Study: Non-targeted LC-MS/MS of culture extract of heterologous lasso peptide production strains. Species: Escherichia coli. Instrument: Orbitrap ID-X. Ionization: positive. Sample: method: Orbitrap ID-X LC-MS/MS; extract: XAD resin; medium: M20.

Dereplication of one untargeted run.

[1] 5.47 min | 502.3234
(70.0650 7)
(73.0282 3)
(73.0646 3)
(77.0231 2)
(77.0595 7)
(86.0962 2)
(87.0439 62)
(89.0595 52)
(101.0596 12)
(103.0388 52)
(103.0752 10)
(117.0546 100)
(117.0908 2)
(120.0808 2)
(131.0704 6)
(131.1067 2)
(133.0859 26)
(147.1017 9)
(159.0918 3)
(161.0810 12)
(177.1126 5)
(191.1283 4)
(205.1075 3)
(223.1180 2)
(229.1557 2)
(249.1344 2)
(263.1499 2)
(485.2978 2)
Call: C22H48NO11+; most likely C22H44O11 as [M+NH4]+. No structure assigned. Likely class: Carboxylic acids and derivatives.
Ranked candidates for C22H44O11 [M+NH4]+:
  COC(=O)COCCOCCOCCOCCOCCOCCOCCOCCOC(C)C, p=0.24
  CC(C)(C)OC(=O)COCCOCCOCCOCCOCCOCCOCCOCCO, p=0.10
  not listed, p=0.66
Peak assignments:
  177.1126: C8H17O4+
  161.0810: C7H13O4+
  147.1017: C7H15O3+
  131.0704: C6H11O3+
  117.0546: C5H9O3+
  103.0752: C5H11O2+
  103.0388: C4H7O3+
  101.0596: C5H9O2+
  89.0595: C4H9O2+
  87.0439: C4H7O2+
  77.0595: C3H9O2+

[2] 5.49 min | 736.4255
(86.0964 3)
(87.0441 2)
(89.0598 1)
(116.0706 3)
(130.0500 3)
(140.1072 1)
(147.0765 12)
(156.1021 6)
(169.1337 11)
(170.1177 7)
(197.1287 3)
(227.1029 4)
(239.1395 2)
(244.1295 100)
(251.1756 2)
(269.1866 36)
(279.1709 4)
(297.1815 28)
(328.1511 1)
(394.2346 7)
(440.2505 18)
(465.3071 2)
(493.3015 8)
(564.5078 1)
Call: C35H58N7O10+; most likely C35H57N7O10 as [M+H]+. No structure assigned.
Peak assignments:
  279.1709: C15H23N2O3+
  269.1866: C14H25N2O3+
  244.1295: C10H18N3O4+
  227.1029: C10H15N2O4+
  170.1177: C9H16NO2+
  169.1337: C9H17N2O+
  156.1021: C8H14NO2+
  147.0765: C5H11N2O3+

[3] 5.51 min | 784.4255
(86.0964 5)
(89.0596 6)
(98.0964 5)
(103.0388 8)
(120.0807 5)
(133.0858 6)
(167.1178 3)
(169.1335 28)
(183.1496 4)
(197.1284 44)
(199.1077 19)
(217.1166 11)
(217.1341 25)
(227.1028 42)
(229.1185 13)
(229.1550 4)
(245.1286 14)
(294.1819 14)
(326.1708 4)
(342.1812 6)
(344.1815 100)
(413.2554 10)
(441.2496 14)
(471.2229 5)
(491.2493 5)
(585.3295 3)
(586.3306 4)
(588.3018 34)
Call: C39H58N7O10+; most likely C39H57N7O10 as [M+H]+. No structure assigned. Likely class: Carboxylic acids and derivatives.
Ranked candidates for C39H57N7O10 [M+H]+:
  CC(C)C(NC(=O)C(CCC(=O)O)NC(=O)C1CCCN1C(=O)C(Cc1ccccc1)NC(=O)C1CCCN1C(=O)C(NC(=O)C1CCCN1)C(C)C)C(=O)O (in silico), p=0.07
  CC(C)C(N)C(=O)N1CCCC1C(=O)N1CCCC1C(=O)NC(Cc1ccccc1)C(=O)N1CCCC1C(=O)NC(CCC(=O)O)C(=O)NC(C(=O)O)C(C)C (in silico), p=0.04
  not listed, p=0.89
Peak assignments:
  588.3018: C29H42N5O8+
  491.2493: C24H35N4O7+
  413.2554: C23H33N4O3+
  344.1815: C15H26N3O6+
  342.1812: C19H24N3O3+
  326.1708: C15H24N3O5+
  294.1819: C15H24N3O3+
  245.1286: C14H17N2O2+
  229.1185: C10H17N2O4+
  227.1028: C10H15N2O4+
  217.1341: C13H17N2O+
  199.1077: C9H15N2O3+
  197.1284: C10H17N2O2+
  183.1496: C10H19N2O+
  169.1335: C9H17N2O+
  120.0807: C8H10N+
  103.0388: C4H7O3+
  98.0964: C6H12N+
  86.0964: C5H12N+

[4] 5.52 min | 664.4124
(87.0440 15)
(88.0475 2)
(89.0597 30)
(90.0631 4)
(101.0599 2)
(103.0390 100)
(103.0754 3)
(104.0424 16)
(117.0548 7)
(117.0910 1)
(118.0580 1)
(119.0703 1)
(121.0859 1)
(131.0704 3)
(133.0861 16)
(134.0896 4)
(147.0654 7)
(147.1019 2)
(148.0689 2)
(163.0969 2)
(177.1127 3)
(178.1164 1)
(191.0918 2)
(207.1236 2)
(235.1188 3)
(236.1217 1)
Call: C29H62NO15+; most likely C29H58O15 as [M+NH4]+. No structure assigned. Likely class: Carboxylic acids and derivatives.
Peak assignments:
  147.0654: C6H11O4+
  117.0548: C5H9O3+
  103.0390: C4H7O3+
  89.0597: C4H9O2+
  87.0440: C4H7O2+

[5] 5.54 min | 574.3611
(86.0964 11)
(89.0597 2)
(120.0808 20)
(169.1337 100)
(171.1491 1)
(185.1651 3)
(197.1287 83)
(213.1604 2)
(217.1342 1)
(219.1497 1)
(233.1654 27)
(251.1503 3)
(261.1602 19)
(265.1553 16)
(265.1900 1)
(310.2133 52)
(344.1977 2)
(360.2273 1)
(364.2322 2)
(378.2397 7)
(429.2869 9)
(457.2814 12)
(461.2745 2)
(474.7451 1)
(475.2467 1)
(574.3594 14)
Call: C30H48N5O6+; most likely C30H47N5O6 as [M+H]+. No structure assigned. Likely class: Polypeptides.
Peak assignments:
  574.3594: precursor
  457.2814: C25H37N4O4+
  429.2869: C24H37N4O3+
  378.2397: C20H32N3O4+
  310.2133: C16H28N3O3+
  265.1553: C14H21N2O3+
  261.1602: C15H21N2O2+
  233.1654: C14H21N2O+
  197.1287: C10H17N2O2+
  169.1337: C9H17N2O+
  120.0808: C8H10N+
  86.0964: C5H12N+

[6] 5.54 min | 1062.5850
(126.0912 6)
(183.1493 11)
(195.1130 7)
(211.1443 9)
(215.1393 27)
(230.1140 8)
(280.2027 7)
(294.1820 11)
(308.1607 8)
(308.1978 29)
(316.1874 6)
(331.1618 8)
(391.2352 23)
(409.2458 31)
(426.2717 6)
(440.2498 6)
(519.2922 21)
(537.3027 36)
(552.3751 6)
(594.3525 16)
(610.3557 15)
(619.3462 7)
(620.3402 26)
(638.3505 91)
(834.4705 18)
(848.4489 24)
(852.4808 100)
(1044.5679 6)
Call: Unknown.

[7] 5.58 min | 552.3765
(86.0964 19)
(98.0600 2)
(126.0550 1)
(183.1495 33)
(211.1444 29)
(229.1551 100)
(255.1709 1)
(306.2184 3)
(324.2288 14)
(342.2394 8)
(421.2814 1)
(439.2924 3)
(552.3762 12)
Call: C28H50N5O6+; most likely C28H49N5O6 as [M+H]+. No structure assigned. Likely class: Carboxylic acids and derivatives.
Ranked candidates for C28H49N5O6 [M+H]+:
  CC(C)CC(N)C(=O)N1CCCC1C(=O)NC(CC(C)C)C(=O)N1CCCC1C(=O)NC(CC(C)C)C(=O)O, p=0.33
  CCC(C)C(N)C(=O)N1CCCC1C(=O)NC(C(=O)N1CCCC1C(=O)NC(C(=O)O)C(C)CC)C(C)CC (in silico), p=0.10
  not listed, p=0.57
Peak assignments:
  552.3762: precursor
  342.2394: C17H32N3O4+
  324.2288: C17H30N3O3+
  229.1551: C11H21N2O3+
  211.1444: C11H19N2O2+
  183.1495: C10H19N2O+
  86.0964: C5H12N+

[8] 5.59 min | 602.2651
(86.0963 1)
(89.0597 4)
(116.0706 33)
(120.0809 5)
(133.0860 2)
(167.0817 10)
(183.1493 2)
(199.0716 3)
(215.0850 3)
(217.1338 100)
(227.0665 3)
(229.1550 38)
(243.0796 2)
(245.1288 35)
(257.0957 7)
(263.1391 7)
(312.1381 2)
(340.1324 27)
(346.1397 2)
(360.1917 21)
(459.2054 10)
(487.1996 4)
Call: C29H40N5O7S+; most likely C29H39N5O7S as [M+H]+. No structure assigned.
Ranked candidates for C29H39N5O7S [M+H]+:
  CSCCC(NC(=O)C1CCC(=O)N1)C(=O)N1CCCC1C(=O)NC(Cc1ccccc1)C(=O)N1CCCC1C(=O)O (in silico), p=0.22
  not listed, p=0.78
Peak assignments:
  459.2054: C23H31N4O4S+
  340.1324: C15H22N3O4S+
  263.1391: C14H19N2O3+
  245.1288: C14H17N2O2+
  229.1550: C11H21N2O3+
  217.1338: C13H17N2O+
  167.0817: C8H11N2O2+
  120.0809: C8H10N+
  116.0706: C5H10NO2+

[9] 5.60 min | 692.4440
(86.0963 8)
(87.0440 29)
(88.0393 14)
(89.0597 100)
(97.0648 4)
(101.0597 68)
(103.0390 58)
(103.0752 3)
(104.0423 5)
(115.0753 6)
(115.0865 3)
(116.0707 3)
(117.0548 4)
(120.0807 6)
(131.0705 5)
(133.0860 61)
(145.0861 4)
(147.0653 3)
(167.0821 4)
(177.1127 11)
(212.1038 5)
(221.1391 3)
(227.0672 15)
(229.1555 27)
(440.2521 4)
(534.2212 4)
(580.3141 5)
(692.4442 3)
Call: C31H66NO15+; most likely C31H62O15 as [M+NH4]+. No structure assigned. Likely class: Carboxylic acids and derivatives.
Ranked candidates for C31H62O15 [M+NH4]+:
  COCCOCCOCCOCCOCCOCCOCCOCCOCCOCCOCCOCCOCC(=O)OC(C)(C)C, p=0.11
  COC(=O)CCOCCOCCOCCOCCOCCOCCOCCOCCOCCOCCOCCOCCOC(C)C, p=0.11
  CC(C)(C)OC(=O)CCOCCOCCOCCOCCOCCOCCOCCOCCOCCOCCOCCOCCO, p=0.11
  not listed, p=0.67
Peak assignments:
  692.4442: precursor
  177.1127: C8H17O4+
  145.0861: C7H13O3+
  131.0705: C6H11O3+
  117.0548: C5H9O3+
  115.0753: C6H11O2+
  103.0390: C4H7O3+
  101.0597: C5H9O2+
  89.0597: C4H9O2+
  87.0440: C4H7O2+

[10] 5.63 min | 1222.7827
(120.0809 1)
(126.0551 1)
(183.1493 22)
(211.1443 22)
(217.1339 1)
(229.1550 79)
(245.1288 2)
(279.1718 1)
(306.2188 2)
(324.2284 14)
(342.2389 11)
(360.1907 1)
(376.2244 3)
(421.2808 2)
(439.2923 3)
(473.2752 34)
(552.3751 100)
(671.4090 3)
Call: Unassigned.

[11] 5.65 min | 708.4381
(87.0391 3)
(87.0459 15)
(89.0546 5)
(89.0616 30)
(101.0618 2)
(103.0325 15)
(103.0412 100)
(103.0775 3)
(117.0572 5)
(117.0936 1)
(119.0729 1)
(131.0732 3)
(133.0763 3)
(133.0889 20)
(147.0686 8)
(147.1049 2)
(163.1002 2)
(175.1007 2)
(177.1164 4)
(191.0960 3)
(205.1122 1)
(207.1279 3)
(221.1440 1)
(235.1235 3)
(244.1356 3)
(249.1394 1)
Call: Composition C31H66NO16+; not identified further. Likely class: Carboxylic acids and derivatives.

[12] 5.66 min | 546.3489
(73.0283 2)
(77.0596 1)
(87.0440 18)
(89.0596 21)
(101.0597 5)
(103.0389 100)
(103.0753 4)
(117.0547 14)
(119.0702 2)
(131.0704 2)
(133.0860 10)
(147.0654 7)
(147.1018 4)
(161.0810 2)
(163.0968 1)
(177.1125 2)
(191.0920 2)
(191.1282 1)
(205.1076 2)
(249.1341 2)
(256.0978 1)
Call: C24H52NO12+; most likely C24H48O12 as [M+NH4]+. No structure assigned. Likely class: Carboxylic acids and derivatives.
Peak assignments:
  147.0654: C6H11O4+
  117.0547: C5H9O3+
  103.0753: C5H11O2+
  103.0389: C4H7O3+
  101.0597: C5H9O2+
  89.0596: C4H9O2+
  87.0440: C4H7O2+

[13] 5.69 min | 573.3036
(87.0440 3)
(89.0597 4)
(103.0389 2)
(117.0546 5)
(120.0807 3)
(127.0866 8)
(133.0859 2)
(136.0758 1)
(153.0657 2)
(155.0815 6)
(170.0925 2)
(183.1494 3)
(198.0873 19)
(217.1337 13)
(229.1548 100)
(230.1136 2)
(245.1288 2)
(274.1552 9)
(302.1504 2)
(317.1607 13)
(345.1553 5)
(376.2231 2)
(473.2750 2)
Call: C28H41N6O7+; most likely C28H40N6O7 as [M+H]+. No structure assigned.
Peak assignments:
  345.1553: C17H21N4O4+
  274.1552: C15H20N3O2+
  229.1548: C11H21N2O3+
  217.1337: C13H17N2O+
  198.0873: C8H12N3O3+
  155.0815: C7H11N2O2+
  127.0866: C6H11N2O+
  117.0546: C5H9O3+

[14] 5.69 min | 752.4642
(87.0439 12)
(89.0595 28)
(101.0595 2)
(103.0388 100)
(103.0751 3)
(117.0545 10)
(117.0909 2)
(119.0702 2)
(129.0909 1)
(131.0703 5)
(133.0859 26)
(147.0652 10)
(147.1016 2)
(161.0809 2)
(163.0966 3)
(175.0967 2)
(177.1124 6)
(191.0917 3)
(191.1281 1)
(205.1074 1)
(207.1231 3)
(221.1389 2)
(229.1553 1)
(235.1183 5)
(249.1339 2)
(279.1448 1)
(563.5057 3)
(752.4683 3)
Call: C33H70NO17+; most likely C33H66O17 as [M+NH4]+. No structure assigned.
Peak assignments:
  752.4683: precursor
  235.1183: C10H19O6+
  177.1124: C8H17O4+
  147.0652: C6H11O4+
  131.0703: C6H11O3+
  117.0545: C5H9O3+
  103.0388: C4H7O3+
  89.0595: C4H9O2+
  87.0439: C4H7O2+

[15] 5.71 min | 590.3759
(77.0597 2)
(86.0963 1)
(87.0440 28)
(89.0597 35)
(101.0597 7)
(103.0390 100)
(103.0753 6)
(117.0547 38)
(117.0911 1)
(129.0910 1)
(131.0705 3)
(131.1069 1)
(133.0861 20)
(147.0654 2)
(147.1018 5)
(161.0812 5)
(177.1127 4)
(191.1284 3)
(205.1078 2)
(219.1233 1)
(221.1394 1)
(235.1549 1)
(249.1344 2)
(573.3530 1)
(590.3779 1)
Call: C26H56NO13+; most likely C26H52O13 as [M+NH4]+. No structure assigned. Likely class: Carboxylic acids and derivatives.
Ranked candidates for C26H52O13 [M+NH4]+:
  COC(=O)COCCOCCOCCOCCOCCOCCOCCOCCOCCOCCOC(C)C, p=0.07
  CC(C)(C)OC(=O)COCCOCCOCCOCCOCCOCCOCCOCCOCCOCCO, p=0.05
  not listed, p=0.88
Peak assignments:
  590.3779: precursor
  177.1127: C8H17O4+
  161.0812: C7H13O4+
  147.1018: C7H15O3+
  117.0547: C5H9O3+
  103.0753: C5H11O2+
  103.0390: C4H7O3+
  101.0597: C5H9O2+
  89.0597: C4H9O2+
  87.0440: C4H7O2+

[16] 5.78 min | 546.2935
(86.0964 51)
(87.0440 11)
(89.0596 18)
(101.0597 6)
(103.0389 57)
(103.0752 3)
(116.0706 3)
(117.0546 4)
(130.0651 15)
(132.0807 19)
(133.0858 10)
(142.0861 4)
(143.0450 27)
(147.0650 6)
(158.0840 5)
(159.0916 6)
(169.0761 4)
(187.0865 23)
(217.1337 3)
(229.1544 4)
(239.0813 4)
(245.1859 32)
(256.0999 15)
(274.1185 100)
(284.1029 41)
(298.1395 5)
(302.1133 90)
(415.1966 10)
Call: C27H40N5O7+; most likely C27H39N5O7 as [M+H]+. No structure assigned. Likely class: Polypeptides.
Peak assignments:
  415.1966: C21H27N4O5+
  302.1133: C15H16N3O4+
  298.1395: C13H20N3O5+
  284.1029: C15H14N3O3+
  274.1185: C14H16N3O3+
  256.0999: C18H12N2+•
  245.1859: C12H25N2O3+
  239.0813: C14H11N2O2+
  187.0865: C11H11N2O+
  159.0916: C10H11N2+
  147.0650: C6H11O4+
  143.0450: C5H7N2O3+
  142.0861: C7H12NO2+
  132.0807: C9H10N+
  130.0651: C9H8N+
  103.0389: C4H7O3+
  101.0597: C5H9O2+
  87.0440: C4H7O2+
  86.0964: C5H12N+

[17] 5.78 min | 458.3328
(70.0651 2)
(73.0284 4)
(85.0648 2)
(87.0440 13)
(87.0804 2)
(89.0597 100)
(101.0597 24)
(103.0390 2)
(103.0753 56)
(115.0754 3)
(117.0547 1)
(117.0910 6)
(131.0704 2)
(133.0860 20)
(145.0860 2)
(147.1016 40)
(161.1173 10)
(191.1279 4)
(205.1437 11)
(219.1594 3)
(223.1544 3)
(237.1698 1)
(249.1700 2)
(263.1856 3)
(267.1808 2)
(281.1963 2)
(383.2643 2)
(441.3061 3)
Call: C21H48NO9+; most likely C21H44O9 as [M+NH4]+. No structure assigned. Likely class: Organooxygen compounds.
Peak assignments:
  205.1437: C10H21O4+
  191.1279: C9H19O4+
  161.1173: C8H17O3+
  147.1016: C7H15O3+
  117.0910: C6H13O2+
  103.0753: C5H11O2+
  101.0597: C5H9O2+
  89.0597: C4H9O2+
  87.0440: C4H7O2+

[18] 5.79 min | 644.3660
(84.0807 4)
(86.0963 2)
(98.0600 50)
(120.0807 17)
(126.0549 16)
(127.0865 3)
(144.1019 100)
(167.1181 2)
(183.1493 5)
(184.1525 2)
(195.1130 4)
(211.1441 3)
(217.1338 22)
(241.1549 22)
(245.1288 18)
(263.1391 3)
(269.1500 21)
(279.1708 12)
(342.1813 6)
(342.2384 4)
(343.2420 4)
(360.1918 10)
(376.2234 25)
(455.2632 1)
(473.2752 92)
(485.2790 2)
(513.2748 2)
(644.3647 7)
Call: C33H50N5O8+; most likely C33H49N5O8 as [M+H]+. No structure assigned. Likely class: Polypeptides.
Peak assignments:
  644.3647: precursor
  473.2752: C25H37N4O5+
  376.2234: C20H30N3O4+
  360.1918: C19H26N3O4+
  343.2420: C26H31+
  342.2384: C17H32N3O4+
  342.1813: C19H24N3O3+
  279.1708: C15H23N2O3+
  269.1500: C13H21N2O4+
  245.1288: C14H17N2O2+
  241.1549: C12H21N2O3+
  217.1338: C13H17N2O+
  183.1493: C10H19N2O+
  144.1019: C7H14NO2+
  126.0549: C6H8NO2+
  120.0807: C8H10N+
  98.0600: C5H8NO+
  84.0807: C5H10N+

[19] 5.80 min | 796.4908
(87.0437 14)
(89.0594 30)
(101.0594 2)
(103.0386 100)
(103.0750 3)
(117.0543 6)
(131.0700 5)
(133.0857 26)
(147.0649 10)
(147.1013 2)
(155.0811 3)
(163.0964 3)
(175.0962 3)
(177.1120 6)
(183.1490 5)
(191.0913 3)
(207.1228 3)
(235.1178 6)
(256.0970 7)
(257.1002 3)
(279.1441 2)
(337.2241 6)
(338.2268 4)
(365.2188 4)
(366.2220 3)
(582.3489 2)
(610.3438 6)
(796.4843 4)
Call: C35H74NO18+; most likely C35H70O18 as [M+NH4]+. No structure assigned.
Peak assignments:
  796.4843: precursor
  256.0970: C15H14NO3+
  235.1178: C10H19O6+
  177.1120: C8H17O4+
  147.0649: C6H11O4+
  131.0700: C6H11O3+
  117.0543: C5H9O3+
  103.0386: C4H7O3+
  89.0594: C4H9O2+
  87.0437: C4H7O2+

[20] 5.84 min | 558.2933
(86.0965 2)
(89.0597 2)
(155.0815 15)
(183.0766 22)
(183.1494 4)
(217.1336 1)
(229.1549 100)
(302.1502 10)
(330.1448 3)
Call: C28H40N5O7+; most likely C28H39N5O7 as [M+H]+. No structure assigned. Likely class: Polypeptides.
Ranked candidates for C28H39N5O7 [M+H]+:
  CCC(C)C(NC(=O)C1CCCN1C(=O)C(Cc1ccccc1)NC(=O)C(C)NC(=O)C1CCC(=O)N1)C(=O)O (in silico), p=0.10
  CC(C)CC(NC(=O)C1CCCN1C(=O)C(Cc1ccccc1)NC(=O)C(C)NC(=O)C1CCC(=O)N1)C(=O)O (in silico), p=0.06
  not listed, p=0.84
Peak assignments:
  302.1502: C16H20N3O3+
  229.1549: C11H21N2O3+
  183.0766: C8H11N2O3+
  155.0815: C7H11N2O2+

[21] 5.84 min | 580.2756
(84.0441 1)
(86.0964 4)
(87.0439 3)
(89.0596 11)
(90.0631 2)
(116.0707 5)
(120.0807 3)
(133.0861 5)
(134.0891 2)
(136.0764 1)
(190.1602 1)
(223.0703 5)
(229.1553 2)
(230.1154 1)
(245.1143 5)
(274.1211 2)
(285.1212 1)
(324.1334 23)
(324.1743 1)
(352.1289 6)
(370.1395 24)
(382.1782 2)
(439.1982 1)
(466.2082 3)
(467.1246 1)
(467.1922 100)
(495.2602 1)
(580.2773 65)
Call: C28H39N5NaO7+; most likely C28H39N5O7 as [M+Na]+. No structure assigned. Likely class: Polypeptides.
Ranked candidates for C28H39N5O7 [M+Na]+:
  CCC(C)C(NC(=O)C1CCCN1C(=O)C(Cc1ccccc1)NC(=O)C(C)NC(=O)C1CCC(=O)N1)C(=O)O (in silico), p=0.10
  CC(C)CC(NC(=O)C1CCCN1C(=O)C(Cc1ccccc1)NC(=O)C(C)NC(=O)C1CCC(=O)N1)C(=O)O (in silico), p=0.03
  not listed, p=0.87
Peak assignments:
  580.2773: precursor
  370.1395: C19H20N3O5+
  352.1289: C19H18N3O4+
  116.0707: C5H10NO2+
  86.0964: C5H12N+

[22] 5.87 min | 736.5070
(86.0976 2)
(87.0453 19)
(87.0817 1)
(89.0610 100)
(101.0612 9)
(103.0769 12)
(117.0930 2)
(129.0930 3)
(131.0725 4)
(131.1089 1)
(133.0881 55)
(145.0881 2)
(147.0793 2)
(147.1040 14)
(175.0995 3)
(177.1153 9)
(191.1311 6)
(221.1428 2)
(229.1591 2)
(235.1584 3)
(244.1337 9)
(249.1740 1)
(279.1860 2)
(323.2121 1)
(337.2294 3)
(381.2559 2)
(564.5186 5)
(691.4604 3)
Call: Unassigned.
